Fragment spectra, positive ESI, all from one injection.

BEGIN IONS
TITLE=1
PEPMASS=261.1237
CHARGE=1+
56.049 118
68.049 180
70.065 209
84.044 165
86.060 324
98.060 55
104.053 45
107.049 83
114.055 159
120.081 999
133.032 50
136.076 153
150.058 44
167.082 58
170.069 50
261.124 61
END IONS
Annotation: Ion formula C14H17N2O3+; adduct and structure open. Likely class: Carboxylic acids and derivatives. tR 2.6 min.
Peak assignments: 261.124: C14H17N2O3+ (precursor); 167.082: C8H11N2O2+ (C6H6O lost); 136.076: C8H10NO+; 120.081: C8H10N+; 114.055: C5H8NO2+; 107.049: C7H7O+; 98.060: C5H8NO+; 86.060: C4H8NO+; 84.044: C4H6NO+; 70.065: C4H8N+; 68.049: C4H6N+; 56.049: C3H6N+

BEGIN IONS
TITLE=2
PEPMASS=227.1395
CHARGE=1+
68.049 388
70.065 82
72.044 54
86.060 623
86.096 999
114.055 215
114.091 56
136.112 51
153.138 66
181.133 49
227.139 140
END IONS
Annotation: C11H18N2O3, [M+H]+: cyclo(L-Leu-L-4-Hyp) or an isomer (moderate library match). C(C)(C)CC1NC(=O)C2CC(O)CN2C1=O. (Organic acids and derivatives / Carboxylic acids and derivatives). tR 2.5 min.
Peak assignments: 227.139: C11H19N2O3+ (precursor); 181.133: C10H17N2O+ (CH2O2 lost); 153.138: C9H17N2+ (C2H2O3 lost); 136.112: C9H14N+ (C2H5NO3 lost); 114.091: C6H12NO+; 114.055: C5H8NO2+; 86.096: C5H12N+; 86.060: C4H8NO+; 72.044: C3H6NO+; 70.065: C4H8N+; 68.049: C4H6N+

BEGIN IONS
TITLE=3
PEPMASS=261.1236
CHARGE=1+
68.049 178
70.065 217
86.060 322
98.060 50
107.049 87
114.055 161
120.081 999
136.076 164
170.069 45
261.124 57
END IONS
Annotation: Likely formula C14H16N2O3 ([M+H]+, ion C14H17N2O3+). Likely class: Carboxylic acids and derivatives. tR 2.2 min.
Peak assignments: 261.124: C14H17N2O3+ (precursor); 136.076: C8H10NO+; 120.081: C8H10N+; 114.055: C5H8NO2+; 107.049: C7H7O+; 98.060: C5H8NO+; 86.060: C4H8NO+; 70.065: C4H8N+; 68.049: C4H6N+
Structure candidates for C14H16N2O3 [M+H]+, most likely first: cyclo(Phe-4-Hyp), O=C1C(Cc2ccccc2)N=C(O)C2CC(O)CN12: 30%; cyclo(tyrosyl-prolyl), O=C1NC(Cc2ccc(O)cc2)C(=O)N2CCCC12: 27%; cyclo(-L-Phe-D-6-Hyp), O=C1C(Cc2ccccc2)N=C(O)C2(O)CCCN12: 9%; O=C1NC(Cc2ccccc2)C(=O)N2CCC(O)C12: 3%; not listed: 31%

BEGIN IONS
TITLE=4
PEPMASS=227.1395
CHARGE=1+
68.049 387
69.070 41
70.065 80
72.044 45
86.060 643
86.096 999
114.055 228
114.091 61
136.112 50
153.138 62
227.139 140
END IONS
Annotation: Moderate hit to cyclo(L-Leu-L-4-Hyp), C1(=O)C(CC(C)C)NC(=O)C2CC(O)CN12; C11H18N2O3 as [M+H]+. The formula is firmer than the structure. tR 2.7 min.
Peak assignments: 227.139: C11H19N2O3+ (precursor); 153.138: C9H17N2+ (C2H2O3 lost); 136.112: C9H14N+ (C2H5NO3 lost); 114.091: C6H12NO+; 114.055: C5H8NO2+; 86.096: C5H12N+; 86.060: C4H8NO+; 72.044: C3H6NO+; 70.065: C4H8N+; 69.070: C5H9+; 68.049: C4H6N+

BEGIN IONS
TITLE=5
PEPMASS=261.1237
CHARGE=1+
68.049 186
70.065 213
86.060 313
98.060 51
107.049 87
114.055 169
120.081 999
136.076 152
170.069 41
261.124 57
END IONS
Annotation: Likely formula C14H16N2O3 ([M+H]+, ion C14H17N2O3+). tR 2.1 min.
Peak assignments: 261.124: C14H17N2O3+ (precursor); 136.076: C8H10NO+; 120.081: C8H10N+; 114.055: C5H8NO2+; 107.049: C7H7O+; 98.060: C5H8NO+; 86.060: C4H8NO+; 70.065: C4H8N+; 68.049: C4H6N+
Structure candidates for C14H16N2O3 [M+H]+, most likely first: cyclo(Phe-4-Hyp), O=C1C(Cc2ccccc2)N=C(O)C2CC(O)CN12: 30%; cyclo(tyrosyl-prolyl), O=C1NC(Cc2ccc(O)cc2)C(=O)N2CCCC12: 27%; cyclo(-L-Phe-D-6-Hyp), O=C1C(Cc2ccccc2)N=C(O)C2(O)CCCN12: 9%; O=C1NC(Cc2ccccc2)C(=O)N2CCC(O)C12: 3%; not listed: 31%

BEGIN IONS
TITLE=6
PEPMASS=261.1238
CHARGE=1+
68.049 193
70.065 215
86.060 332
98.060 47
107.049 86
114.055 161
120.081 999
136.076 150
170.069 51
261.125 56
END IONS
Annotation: Likely formula C14H16N2O3 ([M+H]+, ion C14H17N2O3+). Likely class: Carboxylic acids and derivatives. tR 2.1 min.
Peak assignments: 261.125: C14H17N2O3+ (precursor); 136.076: C8H10NO+; 120.081: C8H10N+; 114.055: C5H8NO2+; 107.049: C7H7O+; 98.060: C5H8NO+; 86.060: C4H8NO+; 70.065: C4H8N+; 68.049: C4H6N+
Structure candidates for C14H16N2O3 [M+H]+, most likely first: cyclo(Phe-4-Hyp), O=C1C(Cc2ccccc2)N=C(O)C2CC(O)CN12: 30%; cyclo(tyrosyl-prolyl), O=C1NC(Cc2ccc(O)cc2)C(=O)N2CCCC12: 27%; cyclo(-L-Phe-D-6-Hyp), O=C1C(Cc2ccccc2)N=C(O)C2(O)CCCN12: 9%; O=C1NC(Cc2ccccc2)C(=O)N2CCC(O)C12: 3%; not listed: 31%

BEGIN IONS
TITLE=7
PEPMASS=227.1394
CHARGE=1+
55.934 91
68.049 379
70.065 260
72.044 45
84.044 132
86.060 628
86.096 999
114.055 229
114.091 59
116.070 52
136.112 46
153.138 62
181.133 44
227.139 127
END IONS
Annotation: Likely formula C11H18N2O3 ([M+H]+, ion C11H19N2O3+). Likely class: Carboxylic acids and derivatives. tR 1.9 min.
Peak assignments: 227.139: C11H19N2O3+ (precursor); 181.133: C10H17N2O+ (CH2O2 lost); 153.138: C9H17N2+ (C2H2O3 lost); 136.112: C9H14N+ (C2H5NO3 lost); 116.070: C5H10NO2+; 114.091: C6H12NO+; 114.055: C5H8NO2+; 86.096: C5H12N+; 86.060: C4H8NO+; 84.044: C4H6NO+; 72.044: C3H6NO+; 70.065: C4H8N+; 68.049: C4H6N+
Structure candidates for C11H18N2O3 [M+H]+, most likely first: CC(C)CC1NC(=O)C2C(O)CCN2C1=O: 7%; cyclo(2-Hydroxy-Pro-Leu), CC(C)CC1NC(=O)C2(O)CCCN2C1=O: 7%; not listed: 86%

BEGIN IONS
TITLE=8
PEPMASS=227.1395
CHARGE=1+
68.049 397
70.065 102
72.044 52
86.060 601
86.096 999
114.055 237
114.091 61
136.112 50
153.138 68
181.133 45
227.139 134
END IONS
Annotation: [M+H]+ of C11H18N2O3. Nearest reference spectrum cyclo(L-Leu-L-4-Hyp), CC(C)CC1NC(=O)C2CC(O)CN2C1=O; the fit is partial, so an isomer is as likely. (Organic acids and derivatives > Carboxylic acids and derivatives). tR 2.2 min.
Peak assignments: 227.139: C11H19N2O3+ (precursor); 181.133: C10H17N2O+ (CH2O2 lost); 153.138: C9H17N2+ (C2H2O3 lost); 136.112: C9H14N+ (C2H5NO3 lost); 114.091: C6H12NO+; 114.055: C5H8NO2+; 86.096: C5H12N+; 86.060: C4H8NO+; 72.044: C3H6NO+; 70.065: C4H8N+; 68.049: C4H6N+

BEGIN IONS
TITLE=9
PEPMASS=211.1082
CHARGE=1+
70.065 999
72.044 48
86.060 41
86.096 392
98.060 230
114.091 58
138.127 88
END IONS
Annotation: Likely formula C10H14N2O3 ([M+H]+, ion C10H15N2O3+). tR 2.7 min.
Peak assignments: 114.091: C6H12NO+ (C4H3NO2 lost); 98.060: C5H8NO+; 86.096: C5H12N+; 86.060: C4H8NO+; 72.044: C3H6NO+; 70.065: C4H8N+
Structure candidates for C10H14N2O3 [M+H]+, most likely first: Cyclic-Pro-hyp, O=C1C2CC(O)CN2C(=O)C2CCCN12: 35%; not listed: 65%

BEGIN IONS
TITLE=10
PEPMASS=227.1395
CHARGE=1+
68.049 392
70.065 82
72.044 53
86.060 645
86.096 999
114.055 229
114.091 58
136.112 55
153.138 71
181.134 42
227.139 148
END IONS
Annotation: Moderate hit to cyclo(L-Leu-L-4-Hyp), CC(C)CC1NC(=O)C2CC(O)CN2C1=O; C11H18N2O3 as [M+H]+. The formula is firmer than the structure. (Organic acids and derivatives > Carboxylic acids and derivatives). tR 2.2 min.
Peak assignments: 227.139: C11H19N2O3+ (precursor); 181.134: C10H17N2O+ (CH2O2 lost); 153.138: C9H17N2+ (C2H2O3 lost); 136.112: C9H14N+ (C2H5NO3 lost); 114.091: C6H12NO+; 114.055: C5H8NO2+; 86.096: C5H12N+; 86.060: C4H8NO+; 72.044: C3H6NO+; 70.065: C4H8N+; 68.049: C4H6N+

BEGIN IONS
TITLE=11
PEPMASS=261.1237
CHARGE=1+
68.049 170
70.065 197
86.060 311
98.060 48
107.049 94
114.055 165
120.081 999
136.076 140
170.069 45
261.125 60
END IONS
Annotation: Likely formula C14H16N2O3 ([M+H]+, ion C14H17N2O3+). Likely class: Carboxylic acids and derivatives. tR 2.0 min.
Peak assignments: 261.125: C14H17N2O3+ (precursor); 136.076: C8H10NO+; 120.081: C8H10N+; 114.055: C5H8NO2+; 107.049: C7H7O+; 98.060: C5H8NO+; 86.060: C4H8NO+; 70.065: C4H8N+; 68.049: C4H6N+
Structure candidates for C14H16N2O3 [M+H]+, most likely first: cyclo(Phe-4-Hyp), O=C1C(Cc2ccccc2)N=C(O)C2CC(O)CN12: 30%; cyclo(tyrosyl-prolyl), O=C1NC(Cc2ccc(O)cc2)C(=O)N2CCCC12: 27%; cyclo(-L-Phe-D-6-Hyp), O=C1C(Cc2ccccc2)N=C(O)C2(O)CCCN12: 9%; O=C1NC(Cc2ccccc2)C(=O)N2CCC(O)C12: 3%; not listed: 31%

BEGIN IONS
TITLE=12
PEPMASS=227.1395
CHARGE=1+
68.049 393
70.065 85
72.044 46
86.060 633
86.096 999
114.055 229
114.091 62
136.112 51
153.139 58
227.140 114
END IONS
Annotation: Level 3: C11H18N2O3 | [M+H]+ | cyclo(L-Leu-L-4-Hyp) or isomer | O=C1NC(CC(C)C)C(=O)N2CC(O)CC12. tR 2.0 min.
Peak assignments: 227.140: C11H19N2O3+ (precursor); 153.139: C9H17N2+ (C2H2O3 lost); 136.112: C9H14N+ (C2H5NO3 lost); 114.091: C6H12NO+; 114.055: C5H8NO2+; 86.096: C5H12N+; 86.060: C4H8NO+; 72.044: C3H6NO+; 70.065: C4H8N+; 68.049: C4H6N+

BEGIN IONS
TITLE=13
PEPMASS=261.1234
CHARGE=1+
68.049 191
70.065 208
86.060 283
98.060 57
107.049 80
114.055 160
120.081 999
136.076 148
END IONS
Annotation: Likely formula C14H16N2O3 ([M+H]+, ion C14H17N2O3+). Likely class: Carboxylic acids and derivatives. tR 2.3 min.
Peak assignments: 136.076: C8H10NO+; 120.081: C8H10N+; 114.055: C5H8NO2+; 107.049: C7H7O+; 98.060: C5H8NO+; 86.060: C4H8NO+; 70.065: C4H8N+; 68.049: C4H6N+
Structure candidates for C14H16N2O3 [M+H]+, most likely first: cyclo(Phe-4-Hyp), O=C1C(Cc2ccccc2)N=C(O)C2CC(O)CN12: 30%; cyclo(tyrosyl-prolyl), O=C1NC(Cc2ccc(O)cc2)C(=O)N2CCCC12: 27%; cyclo(-L-Phe-D-6-Hyp), O=C1C(Cc2ccccc2)N=C(O)C2(O)CCCN12: 9%; O=C1NC(Cc2ccccc2)C(=O)N2CCC(O)C12: 3%; not listed: 31%

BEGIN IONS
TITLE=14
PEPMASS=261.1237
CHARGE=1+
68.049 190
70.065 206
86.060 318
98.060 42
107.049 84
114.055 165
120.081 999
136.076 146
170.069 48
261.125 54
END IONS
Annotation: Likely formula C14H16N2O3 ([M+H]+, ion C14H17N2O3+). Likely class: Carboxylic acids and derivatives. tR 2.5 min.
Peak assignments: 261.125: C14H17N2O3+ (precursor); 136.076: C8H10NO+; 120.081: C8H10N+; 114.055: C5H8NO2+; 107.049: C7H7O+; 98.060: C5H8NO+; 86.060: C4H8NO+; 70.065: C4H8N+; 68.049: C4H6N+
Structure candidates for C14H16N2O3 [M+H]+, most likely first: cyclo(Phe-4-Hyp), O=C1C(Cc2ccccc2)N=C(O)C2CC(O)CN12: 30%; cyclo(tyrosyl-prolyl), O=C1NC(Cc2ccc(O)cc2)C(=O)N2CCCC12: 27%; cyclo(-L-Phe-D-6-Hyp), O=C1C(Cc2ccccc2)N=C(O)C2(O)CCCN12: 9%; O=C1NC(Cc2ccccc2)C(=O)N2CCC(O)C12: 3%; not listed: 31%

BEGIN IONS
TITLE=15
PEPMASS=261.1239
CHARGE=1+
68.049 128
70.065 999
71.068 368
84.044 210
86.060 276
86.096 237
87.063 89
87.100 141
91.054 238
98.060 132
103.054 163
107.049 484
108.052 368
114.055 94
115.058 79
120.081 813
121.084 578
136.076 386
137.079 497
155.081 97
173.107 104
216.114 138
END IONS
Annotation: [M+H]+ of C14H16N2O3: cyclo(tyrosyl-prolyl), O=C1NC(Cc2ccc(O)cc2)C(=O)N2CCCC12, or an isomer much like it. Likely class: Carboxylic acids and derivatives. tR 2.6 min.
Peak assignments: 173.107: C11H13N2+ (C3H4O3 lost); 155.081: C7H11N2O2+; 136.076: C8H10NO+; 120.081: C8H10N+; 114.055: C5H8NO2+; 107.049: C7H7O+; 103.054: C8H7+; 98.060: C5H8NO+; 91.054: C7H7+; 86.096: C5H12N+; 86.060: C4H8NO+; 84.044: C4H6NO+; 70.065: C4H8N+; 68.049: C4H6N+
Structure candidates for C14H16N2O3 [M+H]+, most likely first: cyclo(tyrosyl-prolyl), O=C1NC(Cc2ccc(O)cc2)C(=O)N2CCCC12: 38%; O=C1NC2CCCN(C2=O)C1Cc1ccc(O)cc1: 4%; not listed: 58%

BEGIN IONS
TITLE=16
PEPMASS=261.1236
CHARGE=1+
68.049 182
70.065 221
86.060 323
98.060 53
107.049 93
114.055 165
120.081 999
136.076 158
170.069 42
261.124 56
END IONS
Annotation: Likely formula C14H16N2O3 ([M+H]+, ion C14H17N2O3+). Likely class: Carboxylic acids and derivatives. tR 1.9 min.
Peak assignments: 261.124: C14H17N2O3+ (precursor); 136.076: C8H10NO+; 120.081: C8H10N+; 114.055: C5H8NO2+; 107.049: C7H7O+; 98.060: C5H8NO+; 86.060: C4H8NO+; 70.065: C4H8N+; 68.049: C4H6N+
Structure candidates for C14H16N2O3 [M+H]+, most likely first: cyclo(Phe-4-Hyp), O=C1C(Cc2ccccc2)N=C(O)C2CC(O)CN12: 30%; cyclo(tyrosyl-prolyl), O=C1NC(Cc2ccc(O)cc2)C(=O)N2CCCC12: 27%; cyclo(-L-Phe-D-6-Hyp), O=C1C(Cc2ccccc2)N=C(O)C2(O)CCCN12: 9%; O=C1NC(Cc2ccccc2)C(=O)N2CCC(O)C12: 3%; not listed: 31%

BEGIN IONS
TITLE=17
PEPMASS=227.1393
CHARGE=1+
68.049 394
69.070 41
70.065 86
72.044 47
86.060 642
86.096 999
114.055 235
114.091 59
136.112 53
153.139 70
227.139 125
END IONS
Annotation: [M+H]+ of C11H18N2O3. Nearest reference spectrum cyclo(L-Leu-L-4-Hyp), CC(C)CC1NC(=O)C2CC(O)CN2C1=O; the fit is partial, so an isomer is as likely. tR 2.3 min.
Peak assignments: 227.139: C11H19N2O3+ (precursor); 153.139: C9H17N2+ (C2H2O3 lost); 136.112: C9H14N+ (C2H5NO3 lost); 114.091: C6H12NO+; 114.055: C5H8NO2+; 86.096: C5H12N+; 86.060: C4H8NO+; 72.044: C3H6NO+; 70.065: C4H8N+; 69.070: C5H9+; 68.049: C4H6N+

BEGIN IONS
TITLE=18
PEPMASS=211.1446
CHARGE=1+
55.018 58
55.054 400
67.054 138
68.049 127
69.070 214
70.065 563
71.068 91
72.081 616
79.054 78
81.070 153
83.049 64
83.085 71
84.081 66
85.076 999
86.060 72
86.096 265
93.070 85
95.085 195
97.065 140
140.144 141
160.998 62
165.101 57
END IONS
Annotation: Ion formula C11H19N2O2+; adduct and structure open. tR 2.6 min.
Peak assignments: 165.101: C9H13N2O+ (C2H6O lost); 140.144: C9H18N+ (C2HNO2 lost); 97.065: C6H9O+; 95.085: C7H11+; 93.070: C7H9+; 86.096: C5H12N+; 86.060: C4H8NO+; 85.076: C4H9N2+; 84.081: C5H10N+; 83.085: C6H11+; 83.049: C5H7O+; 81.070: C6H9+; 79.054: C6H7+; 72.081: C4H10N+; 70.065: C4H8N+; 69.070: C5H9+; 68.049: C4H6N+; 67.054: C5H7+; 55.054: C4H7+; 55.018: C3H3O+

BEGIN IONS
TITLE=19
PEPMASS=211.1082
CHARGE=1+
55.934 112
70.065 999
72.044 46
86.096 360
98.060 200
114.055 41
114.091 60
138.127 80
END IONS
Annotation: Likely formula C10H14N2O3 ([M+H]+, ion C10H15N2O3+). Likely class: Carboxylic acids and derivatives. tR 1.7 min.
Peak assignments: 114.091: C6H12NO+ (C4H3NO2 lost); 114.055: C5H8NO2+ (C5H7NO lost); 98.060: C5H8NO+; 86.096: C5H12N+; 72.044: C3H6NO+; 70.065: C4H8N+
Structure candidates for C10H14N2O3 [M+H]+, most likely first: Cyclic-Pro-hyp, O=C1C2CC(O)CN2C(=O)C2CCCN12: 35%; not listed: 65%

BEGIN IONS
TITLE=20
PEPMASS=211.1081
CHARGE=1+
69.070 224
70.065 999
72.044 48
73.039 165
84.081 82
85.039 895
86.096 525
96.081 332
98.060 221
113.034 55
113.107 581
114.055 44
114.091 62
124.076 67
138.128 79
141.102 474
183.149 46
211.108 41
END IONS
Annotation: Ion formula C10H15N2O3+; adduct and structure open. tR 2.2 min.
Peak assignments: 211.108: C10H15N2O3+ (precursor); 141.102: C7H13N2O+ (C3H2O2 lost); 124.076: C7H10NO+ (C3H5NO2 lost); 114.091: C6H12NO+ (C4H3NO2 lost); 114.055: C5H8NO2+ (C5H7NO lost); 113.107: C6H13N2+ (C4H2O3 lost); 113.034: C4H5N2O2+ (C6H10O lost); 98.060: C5H8NO+; 96.081: C6H10N+; 86.096: C5H12N+; 85.039: C3H5N2O+; 84.081: C5H10N+; 73.039: C2H5N2O+; 72.044: C3H6NO+; 70.065: C4H8N+; 69.070: C5H9+

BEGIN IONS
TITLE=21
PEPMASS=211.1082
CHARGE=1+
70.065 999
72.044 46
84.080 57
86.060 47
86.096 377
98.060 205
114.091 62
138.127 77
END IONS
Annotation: Likely formula C10H14N2O3 ([M+H]+, ion C10H15N2O3+). Likely class: Carboxylic acids and derivatives. tR 2.0 min.
Peak assignments: 114.091: C6H12NO+ (C4H3NO2 lost); 98.060: C5H8NO+; 86.096: C5H12N+; 86.060: C4H8NO+; 84.080: C5H10N+; 72.044: C3H6NO+; 70.065: C4H8N+
Structure candidates for C10H14N2O3 [M+H]+, most likely first: Cyclic-Pro-hyp, O=C1C2CC(O)CN2C(=O)C2CCCN12: 35%; not listed: 65%

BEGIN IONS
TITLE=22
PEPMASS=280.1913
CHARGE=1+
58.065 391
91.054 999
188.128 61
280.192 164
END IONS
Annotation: Tentative composition C16H26NO3+. tR 2.8 min.
Peak assignments: 280.192: C16H26NO3+ (precursor); 188.128: C9H18NO3+ (C7H8 lost); 91.054: C7H7+; 58.065: C3H8N+

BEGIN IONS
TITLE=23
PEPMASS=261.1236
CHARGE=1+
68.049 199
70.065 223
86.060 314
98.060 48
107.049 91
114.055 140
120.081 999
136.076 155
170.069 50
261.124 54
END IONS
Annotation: Likely formula C14H16N2O3 ([M+H]+, ion C14H17N2O3+). Likely class: Carboxylic acids and derivatives. tR 1.9 min.
Peak assignments: 261.124: C14H17N2O3+ (precursor); 136.076: C8H10NO+; 120.081: C8H10N+; 114.055: C5H8NO2+; 107.049: C7H7O+; 98.060: C5H8NO+; 86.060: C4H8NO+; 70.065: C4H8N+; 68.049: C4H6N+
Structure candidates for C14H16N2O3 [M+H]+, most likely first: cyclo(Phe-4-Hyp), O=C1C(Cc2ccccc2)N=C(O)C2CC(O)CN12: 30%; cyclo(tyrosyl-prolyl), O=C1NC(Cc2ccc(O)cc2)C(=O)N2CCCC12: 27%; cyclo(-L-Phe-D-6-Hyp), O=C1C(Cc2ccccc2)N=C(O)C2(O)CCCN12: 9%; O=C1NC(Cc2ccccc2)C(=O)N2CCC(O)C12: 3%; not listed: 31%

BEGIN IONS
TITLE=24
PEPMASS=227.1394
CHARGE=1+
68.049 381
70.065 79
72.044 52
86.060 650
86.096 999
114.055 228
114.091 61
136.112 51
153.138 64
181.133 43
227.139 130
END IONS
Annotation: Formula C11H18N2O3, ion [M+H]+. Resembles cyclo(L-Leu-L-4-Hyp) (CC(C)CC1NC(=O)C2CC(O)CN2C1=O) but not peak for peak; possibly an isomer. Belongs to Organic acids and derivatives > Carboxylic acids and derivatives. tR 2.4 min.
Peak assignments: 227.139: C11H19N2O3+ (precursor); 181.133: C10H17N2O+ (CH2O2 lost); 153.138: C9H17N2+ (C2H2O3 lost); 136.112: C9H14N+ (C2H5NO3 lost); 114.091: C6H12NO+; 114.055: C5H8NO2+; 86.096: C5H12N+; 86.060: C4H8NO+; 72.044: C3H6NO+; 70.065: C4H8N+; 68.049: C4H6N+

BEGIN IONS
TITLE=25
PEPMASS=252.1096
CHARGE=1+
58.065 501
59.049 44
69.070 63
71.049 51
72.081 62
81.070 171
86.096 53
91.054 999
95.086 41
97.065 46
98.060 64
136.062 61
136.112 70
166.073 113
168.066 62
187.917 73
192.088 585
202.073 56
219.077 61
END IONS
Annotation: Likely formula C10H13N5O3 ([M+H]+, ion C10H14N5O3+). tR 2.3 min.
Peak assignments: 202.073: C9H8N5O+ (CH6O2 lost); 192.088: C8H10N5O+ (C2H4O2 lost); 168.066: C8H10NO3+ (C2H4N4 lost); 166.073: C6H8N5O+ (C4H6O2 lost); 136.062: C5H6N5+; 98.060: C5H8NO+; 97.065: C6H9O+; 95.086: C7H11+; 91.054: C7H7+; 81.070: C6H9+; 72.081: C4H10N+; 71.049: C4H7O+; 69.070: C5H9+; 59.049: C3H7O+; 58.065: C3H8N+

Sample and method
Organism: Escherichia coli
Instrument: Orbitrap ID-X
Study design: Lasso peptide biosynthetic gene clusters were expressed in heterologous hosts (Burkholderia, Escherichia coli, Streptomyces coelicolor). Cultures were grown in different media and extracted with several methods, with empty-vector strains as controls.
This injection: method: Orbitrap ID-X LC-MS/MS; extract: butanol
Dataset: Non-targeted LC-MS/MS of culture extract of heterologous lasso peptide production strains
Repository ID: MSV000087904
